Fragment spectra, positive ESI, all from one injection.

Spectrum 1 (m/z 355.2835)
[95.0485]=81(C6H7O+) [113.0599]=275(C6H9O2+) [114.0620]=40 [247.2423]=51(C18H31+) [265.2524]=70(C18H33O+ (C3H6O3 lost)) [277.2533]=1000(C19H33O+ (C2H6O3 lost))
[278.2555]=173 [295.2628]=906(C19H35O2+ (C2H4O2 lost)) [296.2671]=129 [339.2880]=59
Ion C21H39O4+, likely [M+H]+ of C21H38O4; structure open. Retention time: 582 s.
Candidates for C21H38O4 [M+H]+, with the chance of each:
  Persenone B, CCCCCCCCCCCCCC=CC(=O)CC(O)COC(C)=O, p=0.45
  C=CCCCCCCCC(O)C1CC(OC(C)=O)C(CCCCC)O1, p=0.03
  something else, p=0.52

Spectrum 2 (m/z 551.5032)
[121.1005]=261(C9H13+) [147.1153]=240 [163.1465]=211 [245.2244]=738(C18H29+) [247.2437]=235 [263.2365]=704(C18H31O+)
[265.2516]=250(C18H33O+) [295.2621]=269(C19H35O2+) [297.2781]=476(C19H37O2+) [551.5018]=1000(precursor)
Composition C35H67O4+; not identified further. Likely class: Fatty Acyls. Retention time: 598 s.

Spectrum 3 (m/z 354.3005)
[109.1001]=52(C8H13+) [181.1611]=49 [263.2371]=68(C18H31O+ (C3H9NO2 lost)) [265.2520]=95(C18H33O+ (C3H7NO2 lost)) [277.2534]=59(C19H33O+ (C2H7NO2 lost)) [280.2612]=137(C18H34NO+ (C3H6O2 lost))
[295.2628]=60(C19H35O2+ (C2H5NO lost)) [312.2901]=107(C19H38NO2+ (C2H2O lost)) [339.2855]=66 [354.3004]=1000(precursor)
Composition C21H40NO3+; not identified further. Retention time: 599 s.

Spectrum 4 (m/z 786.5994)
[124.9987]=36 [146.9821]=102 [184.0732]=1000(C5H15NO4P+) [185.0767]=68 [403.2817]=51(C25H39O4+) [782.5634]=77
[783.5732]=64 [786.5992]=164(precursor)
Composition C44H85NO8P+; not identified further. Likely class: Glycerophospholipids. Retention time: 600 s.

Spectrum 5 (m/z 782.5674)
[146.9816]=264(C2H5NaO4P+) [184.0736]=1000 [264.2747]=55 [265.2552]=76 [396.2799]=65 [407.3113]=345(C23H44NaO4+)
[408.3156]=152 [577.5152]=74 [599.4931]=97 [782.5663]=407(precursor)
Composition C42H82NNaO8P+; not identified further. Likely class: Glycerophospholipids. This ion alone may not settle the call. Retention time: 601 s.

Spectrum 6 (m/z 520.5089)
[252.2680]=143(C17H34N+) [253.2708]=77 [264.2673]=1000(C18H34N+) [265.2707]=267 [282.2791]=109(C18H36NO+) [283.2748]=87
[350.3692]=113 [502.4966]=127(C34H64NO+ (H2O lost)) [503.4962]=142 [520.5070]=534(precursor)
Fragments are those of a ceramide. Mass fits Cer 18:1;O2/16:0, C34H67NO3, as [M+H-H2O]+. Retention time: 610 s.

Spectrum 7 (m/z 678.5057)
[101.0723]=82 [128.0839]=72 [132.1045]=52 [184.0733]=1000(C5H15NO4P+) [185.0711]=102 [395.2738]=57
[396.2797]=59 [396.3456]=96(C24H46NO3+) [676.4771]=55 [678.5081]=423(precursor)
[M+H]+ of PC 28:0, C36H72NO8P (rule-based lipid annotation). Retention time: 612 s.

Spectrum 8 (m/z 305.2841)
[105.0693]=142(C8H9+) [119.0849]=182(C9H11+) [121.1005]=107(C9H13+) [133.1005]=179(C10H13+) [135.1173]=62(C10H15+) [137.0965]=312(C9H13O+)
[147.1152]=130 [287.2739]=216(C21H35+ (H2O lost)) [288.2728]=72 [305.2836]=1000(precursor)
Composition C21H37O+; not identified further. Retention time: 614 s.

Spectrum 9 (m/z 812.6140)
[184.0729]=1000(C5H15NO4P+) [185.0788]=70 [233.1102]=49 [262.2524]=60(C18H32N+) [293.1388]=47(C16H21O5+) [423.3063]=149
[654.5975]=43 [808.5906]=50 [810.5901]=108 [812.6179]=168(precursor)
Fragments are those of a phosphatidylcholine. Mass fits PC 38:3, C46H86NO8P, as [M+H]+. Retention time: 637 s.

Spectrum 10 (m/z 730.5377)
[125.0010]=41 [184.0736]=1000(C5H15NO4P+) [185.0756]=98 [329.2400]=75 [728.5172]=35 [730.5352]=418(precursor)
Ion C40H77NO8P+, likely [M+H]+ of C40H76NO8P; structure open. Likely class: Glycerophospholipids. Retention time: 654 s.

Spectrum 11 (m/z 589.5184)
[95.0842]=123 [107.0843]=123(C8H11+) [109.1003]=186(C8H13+) [119.0859]=86(C9H11+) [121.1011]=91(C9H13+) [123.1177]=80
[279.2320]=85(C18H31O2+) [297.2789]=268(C19H37O2+) [557.4916]=323(C37H65O3+ (CH4O lost)) [589.5186]=1000(precursor)
Composition C38H69O4+; not identified further. Retention time: 655 s.

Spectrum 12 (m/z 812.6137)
[184.0730]=1000(C5H15NO4P+) [186.0725]=49 [264.2739]=79 [306.2750]=50 [634.5667]=50 [648.6230]=56
[792.6676]=36 [808.5765]=49 [810.5177]=34 [812.6142]=206(precursor)
[M+H]+ of PC 38:3, C46H86NO8P (rule-based lipid annotation). Retention time: 681 s.

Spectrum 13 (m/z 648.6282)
[252.2711]=197 [264.2686]=1000(C18H34N+) [265.2709]=306 [282.2792]=246(C18H36NO+) [630.6165]=613(C42H80NO2+ (H2O lost)) [631.4928]=123
[631.6201]=228 [632.4957]=92 [632.6288]=100 [645.5030]=141
Cer 18:1;O2/24:1, C42H81NO3, [M+H]+; ceramide by its class-specific fragments. Retention time: 686 s.

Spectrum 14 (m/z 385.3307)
[121.1013]=142(C9H13+) [125.0966]=81(C8H13O+) [149.1327]=100(C11H17+) [223.2388]=78 [241.2108]=102 [247.2419]=296
[265.2515]=535(C18H33O+) [266.2539]=84 [297.2775]=1000(C19H37O2+ (C4H8O2 lost)) [298.2789]=134
Ion C23H45O4+, likely [M+H]+ of C23H44O4; structure open. Likely class: Fatty Acyls. Retention time: 692 s.
Candidates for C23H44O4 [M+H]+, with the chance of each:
  CCCCCCCCCC(CCCCCCCC(=O)OC)OC(=O)CCC (in silico), p=0.15
  CCCCCCCCC(CCCCCCCCC(=O)OC)OC(=O)CCC (in silico), p=0.03
  something else, p=0.82

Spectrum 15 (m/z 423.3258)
[121.1012]=79(C9H13+) [137.0954]=80(C9H13O+) [149.1308]=76 [165.0904]=1000(C10H13O2+) [166.0948]=84 [191.1059]=85(C12H15O2+)
[205.1222]=214(C13H17O2+) [231.1382]=97(C15H19O2+) [273.1862]=81 [423.3244]=126(precursor)
Composition C29H43O2+; not identified further. Likely class: Prenol lipids. Retention time: 700 s.
Candidates, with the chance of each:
  Vatiquinone, CC(C)=CCCC(C)=CCCC(C)=CCCC(C)(O)CCC1=C(C)C(=O)C(C)=C(C)C1=O as [M+H-H2O]+, p=0.30
  CC(C)=CCCC(C)=CC=CC(C)=CCCC1(C)CCc2c(C)c(O)c(C)c(C)c2O1 as [M+H]+, p=0.10
  something else, p=0.60

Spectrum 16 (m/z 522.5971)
[266.2843]=37 [270.3157]=65(C18H40N+) [271.3190]=27 [522.5960]=1000(precursor)
Composition C36H76N+; not identified further. Likely class: Organonitrogen compounds. Retention time: 702 s.

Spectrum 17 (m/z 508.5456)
[237.2269]=37 [256.2637]=65(C16H34NO+) [284.2953]=81(C18H38NO+) [505.3879]=41 [508.5459]=1000(precursor)
Composition C34H70NO+; not identified further. Retention time: 707 s.
Candidates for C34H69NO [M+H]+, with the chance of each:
  N-octadecylhexadecanamide, CCCCCCCCCCCCCCCCCCNC(=O)CCCCCCCCCCCCCCC, p=0.30
  N-hexadecyloctadecanamide, CCCCCCCCCCCCCCCCCC(=O)NCCCCCCCCCCCCCCCC, p=0.17
  something else, p=0.53

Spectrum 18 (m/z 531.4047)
[101.0704]=140 [149.0958]=185(C10H13O+) [153.0907]=179(C9H13O2+) [165.0902]=1000(C10H13O2+) [166.0938]=162 [265.1061]=596(C14H17O5+)
[266.1081]=199 [430.3803]=258(C29H50O2+•) [431.3853]=152(C29H51O2+) [531.4000]=234(precursor)
Tentative: vitamin e succinate (C33H54O5, [M+H]+), Cc1c(C)c2c(c(C)c1OC(=O)CCC(=O)O)CCC(C)(CCCC(C)CCCC(C)CCCC(C)C)O2, or a close isomer. Chain isomers are possible. Belongs to Lipids and lipid-like molecules / Prenol lipids. Retention time: 747 s.

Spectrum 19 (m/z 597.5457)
[135.1164]=78(C10H15+) [149.1324]=116(C11H17+) [153.1270]=59(C10H17O+) [247.2420]=234(C18H31+) [265.2532]=307(C18H33O+) [266.2566]=92
[283.2639]=511(C18H35O2+) [284.2652]=119 [297.2791]=1000(C19H37O2+) [298.2816]=235
Ion C37H73O5+, likely [M+H]+ of C37H72O5; structure open. Likely class: Fatty Acyls. Retention time: 753 s.
Candidates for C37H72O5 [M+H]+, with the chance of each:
  (18-methoxy-18-oxooctadecan-7-yl) 12-hydroxyoctadecanoate, CCCCCCC(O)CCCCCCCCCCC(=O)OC(CCCCCC)CCCCCCCCCCC(=O)OC, p=0.10
  CCCCCCCCC(CCCCCCCCC(=O)OC)OC(=O)CCCCCCCCCCC(O)CCCCCC (in silico), p=0.03
  something else, p=0.87

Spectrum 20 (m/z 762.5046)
[115.0750]=966(C6H11O2+) [116.0766]=414 [149.0954]=370(C10H13O+) [184.0736]=550(C5H15NO4P+) [457.2344]=861(C23H38O7P+) [513.3876]=434(C26H58O7P+)
[578.5869]=405 [759.0115]=375 [760.9961]=1000 [762.5049]=941(precursor)
Precursor ion composition C43H73NO8P+; no structure assigned. Retention time: 768 s.

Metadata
Source: Homo sapiens
Instrument: maXis
Study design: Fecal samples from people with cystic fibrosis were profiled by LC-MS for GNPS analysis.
This injection: material: feces; clinical group: cystic fibrosis
Project: CF Fecal study
Repository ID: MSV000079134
